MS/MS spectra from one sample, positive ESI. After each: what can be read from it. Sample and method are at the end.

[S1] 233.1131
strong (>30%): 86.0966 [C5H12N+] 72.0811 [C4H10N+]
medium (5-30%): 76.0219 84.0446 [C4H6NO+] 84.0810 [C5H10N+] 144.0656 [C6H10NO3+ loss of C3H7NO2] 130.0501 [C5H8NO3+] 60.0449 [C2H6NO+] 144.1020 [C7H14NO2+ loss of C2H3NO3] 162.0763 [C6H12NO4+ loss of C3H5NO] 129.1024 [C6H13N2O+] 133.0610 [C4H9N2O3+] 70.0655 [C4H8N+] 147.0767 [C5H11N2O3+ loss of C4H6O2] 120.0657 [C4H10NO3+] 122.0273
weak (<5%): 55.0548 [C4H7+] 217.0824 [C8H13N2O5+ loss of CH4] 187.0537 116.0707 [C5H10NO2+] 102.0549 [C4H8NO2+]
Assignment: Ion C9H17N2O5+, likely [M+H]+ of C9H16N2O5; structure open. Likely class: Carboxylic acids and derivatives. Observed at 0.3 min.

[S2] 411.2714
strong (>30%): 170.0926 [C7H12N3O2+] 110.0714 [C5H8N3+]
medium (5-30%): 84.0810 [C5H10N+] 129.1024 [C6H13N2O+] 411.2726 [C19H35N6O4+ precursor] 283.1764 [C13H23N4O3+] 136.0760 [C8H10NO+] 86.0965 [C5H12N+]
weak (<5%): 72.0812 [C4H10N+]
Assignment: Ion C19H35N6O4+, likely [M+H]+ of C19H34N6O4; structure open. Likely class: Polypeptides. Observed at 0.4 min.
Possible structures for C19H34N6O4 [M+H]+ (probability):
  CCC(C)C(NC(=O)C(N)CCCCN)C(=O)NC(Cc1cnc[nH]1)C(=O)OC (in silico) (0.05)
  CC(C)CC(NC(=O)C(N)CCCCN)C(=O)NC(Cc1cn(C)cn1)C(=O)O (in silico) (0.05)
  COC(=O)C(Cc1cnc[nH]1)NC(=O)C(CC(C)C)NC(=O)C(N)CCCCN (in silico) (0.04)
  other (0.86)

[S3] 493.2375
strong (>30%): 493.2387 [C20H34N6NaO7+ precursor] 422.2019 [C17H29N5NaO6+ loss of C3H5NO] 129.1024 [C6H13N2O+]
medium (5-30%): 84.0810 [C5H10N+] 70.0655 [C4H8N+] 279.1436 86.0965 [C5H12N+] 325.1470 [C9H21N6O7+] 72.0812 [C4H10N+] 307.1391
weak (<5%): 110.0718 [C5H8N3+] 341.2193 155.0431 [C4H8N2NaO3+] 478.2290 187.1775 107.9977 195.1869 224.9039 67.0789
Assignment: Ion C20H34N6NaO7+, likely [M+Na]+ of C20H34N6O7; structure open. Likely class: Polypeptides. Observed at 0.5 min.

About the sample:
Sample origin: Mus musculus
Acquired on: Q Exactive
Preparation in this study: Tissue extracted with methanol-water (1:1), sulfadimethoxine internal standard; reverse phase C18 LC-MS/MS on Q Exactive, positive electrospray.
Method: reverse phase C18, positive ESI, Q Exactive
Extract: methanol-water (1:1)
Project: ABX 3D Mouse Plates 1-16
Repository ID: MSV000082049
